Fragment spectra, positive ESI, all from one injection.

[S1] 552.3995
552.394, int 31; 549.297, int 13; 389.701, int 13; 380.213, int 11; 371.265, int 11; 360.195, int 13; 313.159, int 11; 308.148, int 36; 297.264, int 11; 285.221, int 14 C20H29O+; 272.126, int 13 C9H23NO6P+; 269.049, int 10; 262.150, int 28; 246.069, int 11; 244.132, int 20; 236.148, int 13; 235.137, int 12; 234.149, int 11 C14H20NO2+; 221.123, int 11; 196.124, int 12; 185.185, int 14; 184.115, int 13; 184.075, int 100 C12H10NO+; 178.988, int 10; 143.951, int 11; 104.108, int 12 C5H14NO+; 88.056, int 12; 86.107, int 12
-> LPC 20:0, C28H58NO7P, [M+H]+; lysophosphatidylcholine by its class-specific fragments. Observed at 496 s.

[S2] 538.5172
536.599, int 7; 536.399, int 5; 536.362, int 5; 505.479, int 5; 495.376, int 5; 477.410, int 5; 409.805, int 6; 381.787, int 6; 343.352, int 5; 318.921, int 5; 317.167, int 5; 302.950, int 5; 295.159, int 5; 287.167, int 6; 282.281, int 12; 265.270, int 7; 264.308, int 10; 264.270, int 100 C18H34N+; 256.266, int 6; 252.270, int 14 C17H34N+; 242.787, int 5; 229.001, int 5; 226.907, int 6; 199.024, int 5; 176.075, int 7; 136.126, int 5; 90.984, int 5; 81.077, int 6
-> Fragments are those of a ceramide. Mass fits Cer 18:1;O2/16:0, C34H67NO3, as [M+H]+. Observed at 779 s.

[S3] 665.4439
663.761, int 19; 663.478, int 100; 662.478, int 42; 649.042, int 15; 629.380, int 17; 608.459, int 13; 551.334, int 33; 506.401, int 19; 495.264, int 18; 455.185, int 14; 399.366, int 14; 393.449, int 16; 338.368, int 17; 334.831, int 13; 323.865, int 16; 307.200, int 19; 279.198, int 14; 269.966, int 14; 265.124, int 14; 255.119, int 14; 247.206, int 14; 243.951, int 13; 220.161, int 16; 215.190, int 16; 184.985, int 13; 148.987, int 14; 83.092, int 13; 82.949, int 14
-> Not annotated. Observed at 714 s.

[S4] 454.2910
436.274, int 10; 393.255, int 10; 337.260, int 12; 336.174, int 17; 314.276, int 38; 313.273, int 100 C19H37O3+; 299.007, int 10; 295.173, int 11; 294.170, int 16; 283.284, int 10; 282.276, int 28; 281.164, int 11; 259.128, int 12; 239.242, int 11; 229.025, int 13; 206.076, int 10; 188.068, int 10 C4H15NO5P+; 187.166, int 13; 163.149, int 12 C12H19+; 157.090, int 12; 155.011, int 12 C3H8O5P+; 151.077, int 12; 142.027, int 12 C2H9NO4P+; 140.047, int 13 C3H11NO3P+; 134.060, int 10 C8H8NO+; 124.028, int 11; 121.101, int 11 C9H13+; 109.108, int 15
-> lysophosphatidylethanolamine; LPE 16:0; C21H44NO7P; [M+H]+. Observed at 405 s.

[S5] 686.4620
683.435, int 6; 557.306, int 14; 502.253, int 7; 476.698, int 5; 447.298, int 14 C26H41NO5+•; 446.192, int 32; 445.187, int 100 C24H29O8+; 442.200, int 5; 428.172, int 6; 391.254, int 8; 390.256, int 6; 347.290, int 5; 336.193, int 7; 335.188, int 26 C22H25NO2+•; 313.206, int 5; 309.150, int 5; 280.129, int 19 C15H20O5+•; 279.123, int 84 C15H19O5+; 267.122, int 5 C14H19O5+; 251.185, int 6 C12H27O5+; 233.200, int 5; 219.174, int 13 C15H23O+; 205.125, int 6; 177.135, int 5; 171.123, int 5; 149.062, int 9; 123.891, int 5; 115.080, int 5
-> The ion is C40H64NO8+. Likely class: Benzene and substituted derivatives. Observed at 564 s.

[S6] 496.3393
496.338, int 10 C24H51NO7P+ precursor; 480.411, int 8; 478.328, int 9 C24H49NO6P+; 379.247, int 7; 378.090, int 7; 368.817, int 8; 323.263, int 7; 322.171, int 7; 313.272, int 18 C19H37O3+; 308.155, int 9; 305.220, int 7; 303.157, int 7 C11H28O7P+; 283.975, int 7; 279.191, int 9; 279.132, int 8; 276.164, int 10; 251.165, int 9 C15H23O3+; 208.099, int 8; 195.176, int 7; 184.075, int 100 C12H10NO+; 178.120, int 8; 165.103, int 7; 164.929, int 8; 131.090, int 7; 125.001, int 25; 109.064, int 7; 105.117, int 9; 104.109, int 14
-> The ion is C24H51NO7P+. Observed at 424 s.

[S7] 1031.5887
1031.594, int 12 C52H91N2O14S2+ precursor; 1027.071, int 7; 853.545, int 5; 743.642, int 6; 516.301, int 18; 502.300, int 5; 499.291, int 12; 498.288, int 33; 492.286, int 7; 482.283, int 9; 481.280, int 36; 480.357, int 12; 480.278, int 100; 478.770, int 5; 464.284, int 6; 463.128, int 5; 462.267, int 16; 420.298, int 6; 390.843, int 5; 338.254, int 5 C16H36NO6+; 337.253, int 10; 317.159, int 6; 207.079, int 5; 187.121, int 6; 155.086, int 5 C12H11+; 139.115, int 5; 126.024, int 7; 121.108, int 5
-> The ion is C52H91N2O14S2+. Likely class: Steroids and steroid derivatives. Observed at 265 s.

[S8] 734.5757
574.532, int 8; 573.528, int 37 C38H69O3+; 572.525, int 72; 557.539, int 10; 556.531, int 11; 555.517, int 39; 554.514, int 100 C34H68NO4+; 537.507, int 14; 536.503, int 36 C34H66NO3+; 518.493, int 8; 507.504, int 7; 347.701, int 7; 344.276, int 8; 319.313, int 8; 318.300, int 9 C18H40NO3+; 314.269, int 19 C18H36NO3+; 301.293, int 10; 300.289, int 29 C18H38NO2+; 283.286, int 20; 282.328, int 8; 282.280, int 62 C18H36NO+; 272.260, int 16 C16H34NO2+; 266.252, int 8; 265.270, int 11; 264.272, int 15; 252.268, int 10; 184.078, int 13; 155.892, int 7
-> Level 3: C40H79NO10 | [M+H]+ | HexCer 34:0;O4 or isomer. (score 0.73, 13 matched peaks). Observed at 619 s.

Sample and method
Organism: Mus musculus
MS platform: maXis
Preparation in this study: Tissue and swab extracts in ethanol-water (9:1) or methanol-water (1:1) with sulfa drug internal standards; reverse phase C18 LC-MS, ESI positive, maXis impact HD QTOF.
Method: extraction methanol-water (1:1); C18 positive ESI
Sex: female
Extract: methanol-water (1:1)
Genotype: germ free
Health: healthy
Project: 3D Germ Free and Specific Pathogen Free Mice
